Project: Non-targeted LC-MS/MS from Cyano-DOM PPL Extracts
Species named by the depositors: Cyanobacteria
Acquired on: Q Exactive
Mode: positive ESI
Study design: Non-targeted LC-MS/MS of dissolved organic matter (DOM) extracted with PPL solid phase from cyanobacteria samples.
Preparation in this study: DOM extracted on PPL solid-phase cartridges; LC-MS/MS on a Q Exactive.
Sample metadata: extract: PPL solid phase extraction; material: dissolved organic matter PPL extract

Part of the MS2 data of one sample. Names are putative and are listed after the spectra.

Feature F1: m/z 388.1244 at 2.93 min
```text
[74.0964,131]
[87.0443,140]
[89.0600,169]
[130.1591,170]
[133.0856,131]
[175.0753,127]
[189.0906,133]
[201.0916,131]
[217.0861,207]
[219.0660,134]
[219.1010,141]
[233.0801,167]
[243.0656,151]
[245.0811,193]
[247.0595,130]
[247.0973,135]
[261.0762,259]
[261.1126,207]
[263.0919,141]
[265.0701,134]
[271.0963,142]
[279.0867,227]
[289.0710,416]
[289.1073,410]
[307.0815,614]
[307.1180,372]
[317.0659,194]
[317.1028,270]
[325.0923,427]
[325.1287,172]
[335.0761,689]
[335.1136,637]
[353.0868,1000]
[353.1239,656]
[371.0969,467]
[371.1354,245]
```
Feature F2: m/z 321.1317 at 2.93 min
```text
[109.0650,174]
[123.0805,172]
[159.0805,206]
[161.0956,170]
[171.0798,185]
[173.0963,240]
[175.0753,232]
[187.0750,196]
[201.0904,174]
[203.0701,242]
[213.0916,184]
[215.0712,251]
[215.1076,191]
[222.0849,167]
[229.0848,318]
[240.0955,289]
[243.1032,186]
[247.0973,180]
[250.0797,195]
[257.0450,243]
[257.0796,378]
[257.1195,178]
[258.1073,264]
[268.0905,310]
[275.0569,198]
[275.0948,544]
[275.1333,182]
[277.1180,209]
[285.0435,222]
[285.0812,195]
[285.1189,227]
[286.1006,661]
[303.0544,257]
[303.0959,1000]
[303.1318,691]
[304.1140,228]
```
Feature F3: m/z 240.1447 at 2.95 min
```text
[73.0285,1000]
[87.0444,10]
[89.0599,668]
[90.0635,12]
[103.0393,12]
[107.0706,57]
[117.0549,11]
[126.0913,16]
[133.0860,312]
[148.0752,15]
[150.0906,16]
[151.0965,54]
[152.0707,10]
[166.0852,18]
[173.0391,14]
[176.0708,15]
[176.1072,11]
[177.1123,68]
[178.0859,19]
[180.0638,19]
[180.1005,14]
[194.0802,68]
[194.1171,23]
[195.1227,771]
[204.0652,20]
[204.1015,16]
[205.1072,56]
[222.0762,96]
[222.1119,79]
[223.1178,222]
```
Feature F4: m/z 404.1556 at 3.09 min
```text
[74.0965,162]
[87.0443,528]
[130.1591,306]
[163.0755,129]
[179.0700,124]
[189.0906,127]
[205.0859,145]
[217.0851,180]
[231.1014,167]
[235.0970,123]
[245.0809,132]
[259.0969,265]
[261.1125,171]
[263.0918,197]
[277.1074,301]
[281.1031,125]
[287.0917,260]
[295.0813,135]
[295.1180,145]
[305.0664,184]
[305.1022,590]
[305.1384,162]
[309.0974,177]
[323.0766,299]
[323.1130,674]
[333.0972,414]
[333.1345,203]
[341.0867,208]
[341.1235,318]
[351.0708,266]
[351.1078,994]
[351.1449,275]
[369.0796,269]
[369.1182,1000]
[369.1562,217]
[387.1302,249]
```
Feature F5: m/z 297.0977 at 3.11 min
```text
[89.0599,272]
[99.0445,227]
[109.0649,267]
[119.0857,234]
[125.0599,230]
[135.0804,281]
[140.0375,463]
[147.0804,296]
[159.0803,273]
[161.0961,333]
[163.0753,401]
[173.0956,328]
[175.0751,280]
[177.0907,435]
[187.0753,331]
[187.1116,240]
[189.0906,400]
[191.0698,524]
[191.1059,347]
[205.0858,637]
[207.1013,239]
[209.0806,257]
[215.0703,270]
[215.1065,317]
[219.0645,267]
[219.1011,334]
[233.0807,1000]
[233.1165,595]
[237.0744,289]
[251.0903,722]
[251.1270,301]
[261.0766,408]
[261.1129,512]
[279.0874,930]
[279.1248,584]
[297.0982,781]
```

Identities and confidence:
F1 (388.1244): Ion C16H22NO10+, likely [M+NH4]+ of C16H18O10; structure open.
Peak assignments: 87.0443 = C4H7O2+; 89.0600 = C4H9O2+; 133.0856 = C6H13O3+; 175.0753 = C11H11O2+; 189.0906 = C12H13O2+; 201.0916 = C13H13O2+; 217.0861 = C13H13O3+; 219.0660 = C12H11O4+; 219.1010 = C13H15O3+; 233.0801 = C13H13O4+; 243.0656 = C14H11O4+; 245.0811 = C14H13O4+; 247.0595 = C13H11O5+; 247.0973 = C14H15O4+; 261.0762 = C14H13O5+; 261.1126 = C15H17O4+; 263.0919 = C14H15O5+; 265.0701 = C13H13O6+; 279.0867 = C14H15O6+; 289.0710 = C15H13O6+; 307.0815 = C15H15O7+; 317.0659 = C16H13O7+; 325.0923 = C15H17O8+; 335.0761 = C16H15O8+; 353.0868 = C16H17O9+; 371.0969 = C16H19O10+
F2 (321.1317): No annotation.
F3 (240.1447): Composition C9H22NO6+; not identified further. Class: Carboxylic acids and derivatives.
Peak assignments: 73.0285 = C3H5O2+; 89.0599 = C4H9O2+; 107.0706 = C4H11O3+; 133.0860 = C6H13O3+; 151.0965 = C6H15O4+; 177.1123 = C8H17O4+; 195.1227 = C8H19O5+; 205.1072 = C9H17O5+; 223.1178 = C9H19O6+
F4 (404.1556): Composition C17H26NO10+; not identified further.
Peak assignments: 87.0443 = C4H7O2+; 163.0755 = C10H11O2+; 179.0700 = C10H11O3+; 189.0906 = C12H13O2+; 205.0859 = C12H13O3+; 217.0851 = C13H13O3+; 231.1014 = C14H15O3+; 235.0970 = C13H15O4+; 245.0809 = C14H13O4+; 259.0969 = C15H15O4+; 261.1125 = C15H17O4+; 263.0918 = C14H15O5+; 277.1074 = C15H17O5+; 281.1031 = C14H17O6+; 287.0917 = C16H15O5+; 295.0813 = C14H15O7+; 295.1180 = C15H19O6+; 305.0664 = C15H13O7+; 305.1022 = C16H17O6+; 309.0974 = C15H17O7+; 323.0766 = C15H15O8+; 323.1130 = C16H19O7+; 333.0972 = C17H17O7+; 341.0867 = C15H17O9+; 341.1235 = C16H21O8+; 351.1078 = C17H19O8+; 369.1182 = C17H21O9+; 387.1302 = C17H23O10+
F5 (297.0977): Composition C14H17O7+; not identified further.
Peak assignments: 89.0599 = C4H9O2+; 99.0445 = C5H7O2+; 109.0649 = C7H9O+; 119.0857 = C9H11+; 125.0599 = C7H9O2+; 135.0804 = C9H11O+; 147.0804 = C10H11O+; 159.0803 = C11H11O+; 161.0961 = C11H13O+; 163.0753 = C10H11O2+; 173.0956 = C12H13O+; 175.0751 = C11H11O2+; 177.0907 = C11H13O2+; 187.0753 = C12H11O2+; 189.0906 = C12H13O2+; 191.0698 = C11H11O3+; 191.1059 = C12H15O2+; 205.0858 = C12H13O3+; 207.1013 = C12H15O3+; 209.0806 = C11H13O4+; 215.0703 = C13H11O3+; 219.0645 = C12H11O4+; 219.1011 = C13H15O3+; 233.0807 = C13H13O4+; 237.0744 = C12H13O5+; 251.0903 = C13H15O5+; 261.0766 = C14H13O5+; 279.0874 = C14H15O6+; 297.0982 = precursor
